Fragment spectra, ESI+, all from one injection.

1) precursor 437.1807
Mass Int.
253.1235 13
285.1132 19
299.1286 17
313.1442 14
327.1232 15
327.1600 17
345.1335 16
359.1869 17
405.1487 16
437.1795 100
Composition C22H29O9+; not identified further. Confidence 0.99. RT 8.4 min.
Peaks:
- 437.1795 = precursor
- 359.1869 = C21H27O5+ (CH2O4 lost)
- 345.1335 = C19H21O6+ (C3H8O3 lost)
- 327.1600 = C20H23O4+ (C2H6O5 lost)
- 327.1232 = C19H19O5+ (C3H10O4 lost)
- 313.1442 = C19H21O4+ (C3H8O5 lost)
- 299.1286 = C18H19O4+ (C4H10O5 lost)
- 285.1132 = C17H17O4+ (C5H12O5 lost)
- 253.1235 = C17H17O2+ (C5H12O7 lost)

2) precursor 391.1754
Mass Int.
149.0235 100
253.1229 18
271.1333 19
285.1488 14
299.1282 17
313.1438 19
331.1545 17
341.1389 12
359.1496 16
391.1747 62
Composition C21H27O7+; not identified further. Confidence 1.00. RT 8.2 min.
Peaks:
- 391.1747 = precursor
- 359.1496 = C20H23O6+ (CH4O lost)
- 341.1389 = C20H21O5+ (CH6O2 lost)
- 331.1545 = C19H23O5+ (C2H4O2 lost)
- 313.1438 = C19H21O4+ (C2H6O3 lost)
- 299.1282 = C18H19O4+ (C3H8O3 lost)
- 285.1488 = C18H21O3+ (C3H6O4 lost)
- 271.1333 = C17H19O3+ (C4H8O4 lost)
- 253.1229 = C17H17O2+ (C4H10O5 lost)
- 149.0235 = C8H5O3+

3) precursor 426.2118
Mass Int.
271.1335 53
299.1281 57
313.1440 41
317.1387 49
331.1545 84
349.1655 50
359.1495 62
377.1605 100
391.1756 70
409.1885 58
C21H32NO8+; most likely C21H28O8 as [M+NH4]+. No structure assigned. Confidence 0.96. RT 8.0 min.
Peaks:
- 391.1756 = C21H27O7+ (H2O + NH3 lost)
- 377.1605 = C20H25O7+ (CH7NO lost)
- 359.1495 = C20H23O6+ (CH9NO2 lost)
- 349.1655 = C19H25O6+ (C2H7NO2 lost)
- 331.1545 = C19H23O5+ (C2H9NO3 lost)
- 317.1387 = C18H21O5+ (C3H11NO3 lost)
- 313.1440 = C19H21O4+ (C2H11NO4 lost)
- 299.1281 = C18H19O4+ (C3H13NO4 lost)

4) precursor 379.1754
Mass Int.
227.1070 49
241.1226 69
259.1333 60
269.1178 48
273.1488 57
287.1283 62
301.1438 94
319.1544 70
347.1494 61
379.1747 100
Composition C20H27O7+; not identified further. Confidence 1.00. RT 8.1 min.
Peaks:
- 379.1747 = precursor
- 347.1494 = C19H23O6+ (CH4O lost)
- 319.1544 = C18H23O5+ (C2H4O2 lost)
- 301.1438 = C18H21O4+ (C2H6O3 lost)
- 287.1283 = C17H19O4+ (C3H8O3 lost)
- 273.1488 = C17H21O3+ (C3H6O4 lost)
- 269.1178 = C17H17O3+ (C3H10O4 lost)
- 259.1333 = C16H19O3+ (C4H8O4 lost)
- 241.1226 = C16H17O2+ (C4H10O5 lost)
- 227.1070 = C15H15O2+ (C5H12O5 lost)

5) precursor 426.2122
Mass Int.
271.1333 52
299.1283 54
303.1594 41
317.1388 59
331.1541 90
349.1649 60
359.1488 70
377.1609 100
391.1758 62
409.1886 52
C21H32NO8+; most likely C21H28O8 as [M+NH4]+. No structure assigned. Confidence 0.96. RT 8.1 min.
Peaks:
- 391.1758 = C21H27O7+ (H2O + NH3 lost)
- 377.1609 = C20H25O7+ (CH7NO lost)
- 359.1488 = C20H23O6+ (CH9NO2 lost)
- 349.1649 = C19H25O6+ (C2H7NO2 lost)
- 331.1541 = C19H23O5+ (C2H9NO3 lost)
- 317.1388 = C18H21O5+ (C3H11NO3 lost)
- 303.1594 = C18H23O4+ (C3H9NO4 lost)
- 299.1283 = C18H19O4+ (C3H13NO4 lost)

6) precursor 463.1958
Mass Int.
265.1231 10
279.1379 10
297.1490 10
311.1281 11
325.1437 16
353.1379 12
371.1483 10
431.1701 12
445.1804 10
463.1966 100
Composition C24H31O9+; not identified further. Confidence 0.92. RT 8.2 min.
Peaks:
- 463.1966 = precursor
- 431.1701 = C23H27O8+ (CH4O lost)
- 371.1483 = C21H23O6+ (C3H8O3 lost)
- 353.1379 = C21H21O5+ (C3H10O4 lost)
- 325.1437 = C20H21O4+ (C4H10O5 lost)
- 311.1281 = C19H19O4+ (C5H12O5 lost)
- 297.1490 = C19H21O3+ (C5H10O6 lost)
- 279.1379 = C19H19O2+ (C5H12O7 lost)
- 265.1231 = C18H17O2+ (C6H14O7 lost)

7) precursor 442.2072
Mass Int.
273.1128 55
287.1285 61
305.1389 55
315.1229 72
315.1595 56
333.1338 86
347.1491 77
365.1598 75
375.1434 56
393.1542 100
C21H32NO9+; most likely C21H28O9 as [M+NH4]+. No structure assigned. Confidence 0.98. RT 8.3 min.
Peaks:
- 393.1542 = C20H25O8+ (CH7NO lost)
- 375.1434 = C20H23O7+ (CH9NO2 lost)
- 365.1598 = C19H25O7+ (C2H7NO2 lost)
- 347.1491 = C19H23O6+ (C2H9NO3 lost)
- 333.1338 = C18H21O6+ (C3H11NO3 lost)
- 315.1595 = C19H23O4+ (C2H9NO5 lost)
- 315.1229 = C18H19O5+ (C3H13NO4 lost)
- 305.1389 = C17H21O5+ (C4H11NO4 lost)

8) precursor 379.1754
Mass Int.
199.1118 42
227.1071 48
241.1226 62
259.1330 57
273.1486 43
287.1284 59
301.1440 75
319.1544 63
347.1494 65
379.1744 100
Composition C20H27O7+; not identified further. Confidence 1.00. RT 8.3 min.
Peaks:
- 379.1744 = precursor
- 347.1494 = C19H23O6+ (CH4O lost)
- 319.1544 = C18H23O5+ (C2H4O2 lost)
- 301.1440 = C18H21O4+ (C2H6O3 lost)
- 287.1284 = C17H19O4+ (C3H8O3 lost)
- 273.1486 = C17H21O3+ (C3H6O4 lost)
- 259.1330 = C16H19O3+ (C4H8O4 lost)
- 241.1226 = C16H17O2+ (C4H10O5 lost)
- 227.1071 = C15H15O2+ (C5H12O5 lost)
- 199.1118 = C14H15O+ (C6H12O6 lost)

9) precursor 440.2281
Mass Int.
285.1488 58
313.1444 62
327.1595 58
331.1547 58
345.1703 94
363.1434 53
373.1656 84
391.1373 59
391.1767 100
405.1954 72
C22H34NO8+; most likely C22H30O8 as [M+NH4]+. No structure assigned. Confidence 0.99. RT 8.1 min.
Peaks:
- 391.1767 = C21H27O7+ (CH7NO lost)
- 373.1656 = C21H25O6+ (CH9NO2 lost)
- 363.1434 = C19H23O7+ (C3H11NO lost)
- 345.1703 = C20H25O5+ (C2H9NO3 lost)
- 331.1547 = C19H23O5+ (C3H11NO3 lost)
- 327.1595 = C20H23O4+ (C2H11NO4 lost)
- 313.1444 = C19H21O4+ (C3H13NO4 lost)

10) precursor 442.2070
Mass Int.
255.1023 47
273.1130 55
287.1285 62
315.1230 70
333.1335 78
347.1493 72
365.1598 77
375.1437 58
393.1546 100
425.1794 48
C21H32NO9+; most likely C21H28O9 as [M+NH4]+. No structure assigned. Confidence 1.00. RT 8.2 min.
Peaks:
- 393.1546 = C20H25O8+ (CH7NO lost)
- 375.1437 = C20H23O7+ (CH9NO2 lost)
- 365.1598 = C19H25O7+ (C2H7NO2 lost)
- 347.1493 = C19H23O6+ (C2H9NO3 lost)
- 333.1335 = C18H21O6+ (C3H11NO3 lost)
- 315.1230 = C18H19O5+ (C3H13NO4 lost)

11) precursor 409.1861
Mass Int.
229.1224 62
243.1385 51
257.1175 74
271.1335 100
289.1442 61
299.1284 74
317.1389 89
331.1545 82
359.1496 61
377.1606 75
Unknown. RT 8.4 min.

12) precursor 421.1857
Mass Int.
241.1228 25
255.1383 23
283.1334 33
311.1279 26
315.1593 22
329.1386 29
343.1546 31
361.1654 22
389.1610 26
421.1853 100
Composition C22H29O8+; not identified further. Confidence 1.00. RT 8.0 min.
Peaks:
- 421.1853 = precursor
- 389.1610 = C21H25O7+ (CH4O lost)
- 361.1654 = C20H25O6+ (C2H4O2 lost)
- 343.1546 = C20H23O5+ (C2H6O3 lost)
- 329.1386 = C19H21O5+ (C3H8O3 lost)
- 315.1593 = C19H23O4+ (C3H6O4 lost)
- 311.1279 = C19H19O4+ (C3H10O4 lost)
- 283.1334 = C18H19O3+ (C4H10O5 lost)
- 255.1383 = C17H19O2+ (C5H10O6 lost)
- 241.1228 = C16H17O2+ (C6H12O6 lost)

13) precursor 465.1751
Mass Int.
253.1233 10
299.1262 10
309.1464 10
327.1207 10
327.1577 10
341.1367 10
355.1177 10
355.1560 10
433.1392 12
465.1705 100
No annotation. RT 7.9 min.

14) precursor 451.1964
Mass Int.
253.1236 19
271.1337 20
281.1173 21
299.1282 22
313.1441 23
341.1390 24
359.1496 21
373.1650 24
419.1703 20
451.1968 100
Composition C23H31O9+; not identified further. Confidence 0.94. RT 8.3 min.
Peaks:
- 451.1968 = precursor
- 419.1703 = C22H27O8+ (CH4O lost)
- 373.1650 = C21H25O6+ (C2H6O3 lost)
- 359.1496 = C20H23O6+ (C3H8O3 lost)
- 341.1390 = C20H21O5+ (C3H10O4 lost)
- 313.1441 = C19H21O4+ (C4H10O5 lost)
- 299.1282 = C18H19O4+ (C5H12O5 lost)
- 271.1337 = C17H19O3+ (C6H12O6 lost)
- 253.1236 = C17H17O2+ (C6H14O7 lost)

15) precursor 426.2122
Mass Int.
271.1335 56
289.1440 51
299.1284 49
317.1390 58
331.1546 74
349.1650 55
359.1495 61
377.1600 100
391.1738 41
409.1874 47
C21H32NO8+; most likely C21H28O8 as [M+NH4]+. No structure assigned. Confidence 0.97. RT 8.4 min.
Peaks:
- 409.1874 = C21H29O8+ (NH3 lost)
- 377.1600 = C20H25O7+ (CH7NO lost)
- 359.1495 = C20H23O6+ (CH9NO2 lost)
- 349.1650 = C19H25O6+ (C2H7NO2 lost)
- 331.1546 = C19H23O5+ (C2H9NO3 lost)
- 317.1390 = C18H21O5+ (C3H11NO3 lost)
- 299.1284 = C18H19O4+ (C3H13NO4 lost)
- 289.1440 = C17H21O4+ (C4H11NO4 lost)

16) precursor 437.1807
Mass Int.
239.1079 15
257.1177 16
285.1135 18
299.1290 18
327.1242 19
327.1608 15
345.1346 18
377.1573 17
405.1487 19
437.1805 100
Composition C22H29O9+; not identified further. Confidence 0.97. RT 8.2 min.
Peaks:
- 437.1805 = precursor
- 345.1346 = C19H21O6+ (C3H8O3 lost)
- 327.1608 = C20H23O4+ (C2H6O5 lost)
- 327.1242 = C19H19O5+ (C3H10O4 lost)
- 299.1290 = C18H19O4+ (C4H10O5 lost)
- 285.1135 = C17H17O4+ (C5H12O5 lost)
- 257.1177 = C16H17O3+ (C6H12O6 lost)
- 239.1079 = C16H15O2+ (C6H14O7 lost)

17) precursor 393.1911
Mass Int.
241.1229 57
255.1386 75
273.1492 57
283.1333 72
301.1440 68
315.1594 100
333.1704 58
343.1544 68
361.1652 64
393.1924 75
Composition C21H29O7+; not identified further. Confidence 1.00. RT 8.3 min.
Peaks:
- 393.1924 = precursor
- 361.1652 = C20H25O6+ (CH4O lost)
- 343.1544 = C20H23O5+ (CH6O2 lost)
- 333.1704 = C19H25O5+ (C2H4O2 lost)
- 315.1594 = C19H23O4+ (C2H6O3 lost)
- 301.1440 = C18H21O4+ (C3H8O3 lost)
- 283.1333 = C18H19O3+ (C3H10O4 lost)
- 273.1492 = C17H21O3+ (C4H8O4 lost)
- 255.1386 = C17H19O2+ (C4H10O5 lost)
- 241.1229 = C16H17O2+ (C5H12O5 lost)

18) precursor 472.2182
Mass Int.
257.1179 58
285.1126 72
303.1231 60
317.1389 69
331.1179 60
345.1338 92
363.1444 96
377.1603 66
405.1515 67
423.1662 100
C22H34NO10+; most likely C22H30O10 as [M+NH4]+. No structure assigned. Confidence 0.98. RT 8.1 min.
Peaks:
- 423.1662 = C21H27O9+ (CH7NO lost)
- 377.1603 = C20H25O7+ (C2H9NO3 lost)
- 363.1444 = C19H23O7+ (C3H11NO3 lost)
- 345.1338 = C19H21O6+ (C3H13NO4 lost)
- 257.1179 = C16H17O3+

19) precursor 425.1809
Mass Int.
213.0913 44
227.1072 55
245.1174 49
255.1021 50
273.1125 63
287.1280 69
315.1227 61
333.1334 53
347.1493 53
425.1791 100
Composition C21H29O9+; not identified further. Confidence 1.00. RT 7.9 min.
Peaks:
- 425.1791 = precursor
- 347.1493 = C19H23O6+ (C2H6O3 lost)
- 333.1334 = C18H21O6+ (C3H8O3 lost)
- 315.1227 = C18H19O5+ (C3H10O4 lost)
- 287.1280 = C17H19O4+ (C4H10O5 lost)
- 273.1125 = C16H17O4+ (C5H12O5 lost)
- 245.1174 = C15H17O3+ (C6H12O6 lost)
- 227.1072 = C15H15O2+ (C6H14O7 lost)
- 213.0913 = C14H13O2+

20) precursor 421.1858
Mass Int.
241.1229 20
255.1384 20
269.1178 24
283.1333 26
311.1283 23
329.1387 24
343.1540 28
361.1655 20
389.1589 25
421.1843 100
Composition C22H29O8+; not identified further. Confidence 1.00. RT 8.3 min.
Peaks:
- 421.1843 = precursor
- 389.1589 = C21H25O7+ (CH4O lost)
- 361.1655 = C20H25O6+ (C2H4O2 lost)
- 343.1540 = C20H23O5+ (C2H6O3 lost)
- 329.1387 = C19H21O5+ (C3H8O3 lost)
- 311.1283 = C19H19O4+ (C3H10O4 lost)
- 283.1333 = C18H19O3+ (C4H10O5 lost)
- 269.1178 = C17H17O3+ (C5H12O5 lost)
- 255.1384 = C17H19O2+ (C5H10O6 lost)
- 241.1229 = C16H17O2+ (C6H12O6 lost)

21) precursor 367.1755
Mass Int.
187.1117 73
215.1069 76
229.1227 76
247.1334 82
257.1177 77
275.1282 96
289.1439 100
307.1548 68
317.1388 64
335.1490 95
No annotation. RT 8.3 min.

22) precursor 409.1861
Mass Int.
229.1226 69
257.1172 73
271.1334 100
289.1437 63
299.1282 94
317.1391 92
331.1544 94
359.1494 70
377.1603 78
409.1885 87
C21H29O8+; most likely C21H28O8 as [M+H]+. No structure assigned. Confidence 0.97. RT 8.1 min.
Peaks:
- 409.1885 = precursor
- 377.1603 = C20H25O7+ (CH4O lost)
- 359.1494 = C20H23O6+ (CH6O2 lost)
- 331.1544 = C19H23O5+ (C2H6O3 lost)
- 317.1391 = C18H21O5+ (C3H8O3 lost)
- 299.1282 = C18H19O4+ (C3H10O4 lost)
- 289.1437 = C17H21O4+ (C4H8O4 lost)
- 271.1334 = C17H19O3+ (C4H10O5 lost)
- 257.1172 = C16H17O3+ (C5H12O5 lost)
- 229.1226 = C15H17O2+ (C6H12O6 lost)

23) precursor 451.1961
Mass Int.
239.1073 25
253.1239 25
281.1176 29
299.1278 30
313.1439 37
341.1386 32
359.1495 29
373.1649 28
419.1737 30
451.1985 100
Composition C23H31O9+; not identified further. Confidence 0.94. RT 8.1 min.
Peaks:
- 451.1985 = precursor
- 373.1649 = C21H25O6+ (C2H6O3 lost)
- 359.1495 = C20H23O6+ (C3H8O3 lost)
- 341.1386 = C20H21O5+ (C3H10O4 lost)
- 313.1439 = C19H21O4+ (C4H10O5 lost)
- 299.1278 = C18H19O4+ (C5H12O5 lost)
- 239.1073 = C16H15O2+

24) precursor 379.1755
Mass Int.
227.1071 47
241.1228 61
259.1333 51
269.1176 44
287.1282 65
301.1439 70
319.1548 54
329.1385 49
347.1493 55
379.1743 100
Composition C20H27O7+; not identified further. Confidence 1.00. RT 8.2 min.
Peaks:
- 379.1743 = precursor
- 347.1493 = C19H23O6+ (CH4O lost)
- 329.1385 = C19H21O5+ (CH6O2 lost)
- 319.1548 = C18H23O5+ (C2H4O2 lost)
- 301.1439 = C18H21O4+ (C2H6O3 lost)
- 287.1282 = C17H19O4+ (C3H8O3 lost)
- 269.1176 = C17H17O3+ (C3H10O4 lost)
- 259.1333 = C16H19O3+ (C4H8O4 lost)
- 241.1228 = C16H17O2+ (C4H10O5 lost)
- 227.1071 = C15H15O2+ (C5H12O5 lost)

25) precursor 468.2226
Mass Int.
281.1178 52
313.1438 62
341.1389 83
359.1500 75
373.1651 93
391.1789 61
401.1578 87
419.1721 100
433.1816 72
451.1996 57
C23H34NO9+; most likely C23H30O9 as [M+NH4]+. No structure assigned. Confidence 0.96. RT 8.1 min.
Peaks:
- 419.1721 = C22H27O8+ (CH7NO lost)
- 373.1651 = C21H25O6+ (C2H9NO3 lost)
- 359.1500 = C20H23O6+ (C3H11NO3 lost)
- 341.1389 = C20H21O5+ (C3H13NO4 lost)

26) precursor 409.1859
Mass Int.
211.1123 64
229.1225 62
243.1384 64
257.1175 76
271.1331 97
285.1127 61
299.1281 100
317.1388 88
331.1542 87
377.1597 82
Unassigned. RT 8.3 min.

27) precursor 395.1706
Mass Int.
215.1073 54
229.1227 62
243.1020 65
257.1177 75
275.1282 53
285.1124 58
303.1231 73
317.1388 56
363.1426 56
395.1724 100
C20H27O8+; most likely C20H26O8 as [M+H]+. No structure assigned. Confidence 0.97. RT 8.2 min.
Peaks:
- 395.1724 = precursor
- 317.1388 = C18H21O5+ (C2H6O3 lost)
- 303.1231 = C17H19O5+ (C3H8O3 lost)
- 285.1124 = C17H17O4+ (C3H10O4 lost)
- 275.1282 = C16H19O4+ (C4H8O4 lost)
- 257.1177 = C16H17O3+ (C4H10O5 lost)
- 243.1020 = C15H15O3+ (C5H12O5 lost)
- 229.1227 = C15H17O2+ (C5H10O6 lost)
- 215.1073 = C14H15O2+ (C6H12O6 lost)

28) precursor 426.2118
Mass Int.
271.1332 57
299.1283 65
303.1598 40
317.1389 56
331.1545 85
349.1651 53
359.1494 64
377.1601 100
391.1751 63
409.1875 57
C21H32NO8+; most likely C21H28O8 as [M+NH4]+. No structure assigned. Confidence 0.95. RT 8.2 min.
Peaks:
- 409.1875 = C21H29O8+ (NH3 lost)
- 391.1751 = C21H27O7+ (H2O + NH3 lost)
- 377.1601 = C20H25O7+ (CH7NO lost)
- 359.1494 = C20H23O6+ (CH9NO2 lost)
- 349.1651 = C19H25O6+ (C2H7NO2 lost)
- 331.1545 = C19H23O5+ (C2H9NO3 lost)
- 317.1389 = C18H21O5+ (C3H11NO3 lost)
- 303.1598 = C18H23O4+ (C3H9NO4 lost)
- 299.1283 = C18H19O4+ (C3H13NO4 lost)

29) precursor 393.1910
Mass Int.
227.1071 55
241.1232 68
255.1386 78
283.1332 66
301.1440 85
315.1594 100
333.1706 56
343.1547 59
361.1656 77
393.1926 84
C21H29O7+; most likely C21H28O7 as [M+H]+. No structure assigned. Confidence 0.88. RT 8.4 min.
Peaks:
- 393.1926 = precursor
- 361.1656 = C20H25O6+ (CH4O lost)
- 343.1547 = C20H23O5+ (CH6O2 lost)
- 333.1706 = C19H25O5+ (C2H4O2 lost)
- 315.1594 = C19H23O4+ (C2H6O3 lost)
- 301.1440 = C18H21O4+ (C3H8O3 lost)
- 283.1332 = C18H19O3+ (C3H10O4 lost)
- 255.1386 = C17H19O2+ (C4H10O5 lost)
- 241.1232 = C16H17O2+ (C5H12O5 lost)
- 227.1071 = C15H15O2+ (C6H14O5 lost)

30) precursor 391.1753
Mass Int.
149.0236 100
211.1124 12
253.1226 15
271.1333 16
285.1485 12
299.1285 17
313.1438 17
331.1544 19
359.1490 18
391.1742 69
Composition C21H27O7+; not identified further. Confidence 0.99. RT 8.3 min.
Peaks:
- 391.1742 = precursor
- 359.1490 = C20H23O6+ (CH4O lost)
- 331.1544 = C19H23O5+ (C2H4O2 lost)
- 313.1438 = C19H21O4+ (C2H6O3 lost)
- 299.1285 = C18H19O4+ (C3H8O3 lost)
- 285.1485 = C18H21O3+ (C3H6O4 lost)
- 271.1333 = C17H19O3+ (C4H8O4 lost)
- 253.1226 = C17H17O2+ (C4H10O5 lost)
- 211.1124 = C15H15O+ (C6H12O6 lost)
- 149.0236 = C8H5O3+

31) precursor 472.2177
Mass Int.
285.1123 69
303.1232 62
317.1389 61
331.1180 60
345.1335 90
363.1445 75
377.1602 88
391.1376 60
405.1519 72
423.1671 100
C22H34NO10+; most likely C22H30O10 as [M+NH4]+. No structure assigned. Confidence 0.96. RT 7.9 min.
Peaks:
- 423.1671 = C21H27O9+ (CH7NO lost)
- 377.1602 = C20H25O7+ (C2H9NO3 lost)
- 363.1445 = C19H23O7+ (C3H11NO3 lost)
- 345.1335 = C19H21O6+ (C3H13NO4 lost)

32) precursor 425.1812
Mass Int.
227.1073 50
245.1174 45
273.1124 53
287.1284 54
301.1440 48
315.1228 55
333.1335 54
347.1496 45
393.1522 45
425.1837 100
Composition C21H29O9+; not identified further. Confidence 1.00. RT 8.3 min.
Peaks:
- 425.1837 = precursor
- 347.1496 = C19H23O6+ (C2H6O3 lost)
- 333.1335 = C18H21O6+ (C3H8O3 lost)
- 315.1228 = C18H19O5+ (C3H10O4 lost)
- 301.1440 = C18H21O4+ (C3H8O5 lost)
- 287.1284 = C17H19O4+ (C4H10O5 lost)
- 273.1124 = C16H17O4+ (C5H12O5 lost)
- 245.1174 = C15H17O3+ (C6H12O6 lost)
- 227.1073 = C15H15O2+ (C6H14O7 lost)

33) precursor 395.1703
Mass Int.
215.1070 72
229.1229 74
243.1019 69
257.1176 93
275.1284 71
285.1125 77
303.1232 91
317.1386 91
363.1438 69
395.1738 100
No confident match or formula. RT 7.9 min.

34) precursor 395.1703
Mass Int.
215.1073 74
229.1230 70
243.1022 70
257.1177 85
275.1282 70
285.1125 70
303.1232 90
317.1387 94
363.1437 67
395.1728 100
Composition C20H27O8+; not identified further. Confidence 1.00. RT 8.0 min.
Peaks:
- 395.1728 = precursor
- 363.1437 = C19H23O7+ (CH4O lost)
- 317.1387 = C18H21O5+ (C2H6O3 lost)
- 303.1232 = C17H19O5+ (C3H8O3 lost)
- 285.1125 = C17H17O4+ (C3H10O4 lost)
- 275.1282 = C16H19O4+ (C4H8O4 lost)
- 257.1177 = C16H17O3+ (C4H10O5 lost)
- 243.1022 = C15H15O3+ (C5H12O5 lost)
- 229.1230 = C15H17O2+ (C5H10O6 lost)
- 215.1073 = C14H15O2+ (C6H12O6 lost)

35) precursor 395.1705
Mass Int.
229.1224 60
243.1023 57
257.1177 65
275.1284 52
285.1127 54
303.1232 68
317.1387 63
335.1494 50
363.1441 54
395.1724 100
Composition C20H27O8+; not identified further. Confidence 1.00. RT 8.1 min.
Peaks:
- 395.1724 = precursor
- 363.1441 = C19H23O7+ (CH4O lost)
- 335.1494 = C18H23O6+ (C2H4O2 lost)
- 317.1387 = C18H21O5+ (C2H6O3 lost)
- 303.1232 = C17H19O5+ (C3H8O3 lost)
- 285.1127 = C17H17O4+ (C3H10O4 lost)
- 275.1284 = C16H19O4+ (C4H8O4 lost)
- 257.1177 = C16H17O3+ (C4H10O5 lost)
- 243.1023 = C15H15O3+ (C5H12O5 lost)
- 229.1224 = C15H17O2+ (C5H10O6 lost)

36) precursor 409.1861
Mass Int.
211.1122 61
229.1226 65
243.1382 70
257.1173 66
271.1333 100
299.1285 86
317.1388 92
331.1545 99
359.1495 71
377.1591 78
Composition C21H29O8+; not identified further. Confidence 0.99. RT 8.2 min.
Peaks:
- 377.1591 = C20H25O7+ (CH4O lost)
- 359.1495 = C20H23O6+ (CH6O2 lost)
- 331.1545 = C19H23O5+ (C2H6O3 lost)
- 317.1388 = C18H21O5+ (C3H8O3 lost)
- 299.1285 = C18H19O4+ (C3H10O4 lost)
- 271.1333 = C17H19O3+ (C4H10O5 lost)
- 257.1173 = C16H17O3+ (C5H12O5 lost)
- 243.1382 = C16H19O2+ (C5H10O6 lost)
- 229.1226 = C15H17O2+ (C6H12O6 lost)
- 211.1122 = C15H15O+ (C6H14O7 lost)

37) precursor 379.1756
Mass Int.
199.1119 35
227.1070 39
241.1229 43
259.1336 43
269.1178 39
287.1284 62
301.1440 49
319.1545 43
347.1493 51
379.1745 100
Composition C20H27O7+; not identified further. Confidence 1.00. RT 8.4 min.
Peaks:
- 379.1745 = precursor
- 347.1493 = C19H23O6+ (CH4O lost)
- 319.1545 = C18H23O5+ (C2H4O2 lost)
- 301.1440 = C18H21O4+ (C2H6O3 lost)
- 287.1284 = C17H19O4+ (C3H8O3 lost)
- 269.1178 = C17H17O3+ (C3H10O4 lost)
- 259.1336 = C16H19O3+ (C4H8O4 lost)
- 241.1229 = C16H17O2+ (C4H10O5 lost)
- 227.1070 = C15H15O2+ (C5H12O5 lost)
- 199.1119 = C14H15O+ (C6H12O6 lost)

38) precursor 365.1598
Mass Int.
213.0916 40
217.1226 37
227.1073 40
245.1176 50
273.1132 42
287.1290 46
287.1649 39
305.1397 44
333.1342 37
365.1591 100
Composition C19H25O7+; not identified further. Confidence 1.00. RT 8.2 min.
Peaks:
- 365.1591 = precursor
- 333.1342 = C18H21O6+ (CH4O lost)
- 305.1397 = C17H21O5+ (C2H4O2 lost)
- 287.1649 = C18H23O3+ (CH2O4 lost)
- 287.1290 = C17H19O4+ (C2H6O3 lost)
- 273.1132 = C16H17O4+ (C3H8O3 lost)
- 245.1176 = C15H17O3+ (C4H8O4 lost)
- 227.1073 = C15H15O2+ (C4H10O5 lost)
- 217.1226 = C14H17O2+ (C5H8O5 lost)
- 213.0916 = C14H13O2+ (C5H12O5 lost)

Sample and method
Source given for the study: environmental samples
Mass spectrometer: Q Exactive
Study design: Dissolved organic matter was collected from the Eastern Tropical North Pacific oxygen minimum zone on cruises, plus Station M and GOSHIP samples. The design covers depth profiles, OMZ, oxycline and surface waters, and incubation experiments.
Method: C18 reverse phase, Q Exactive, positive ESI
Setting: Station M
Extract: solid phase extraction (PPL), methanol
Material: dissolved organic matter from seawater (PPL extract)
Project: Lab ETNP 2017 and 2018
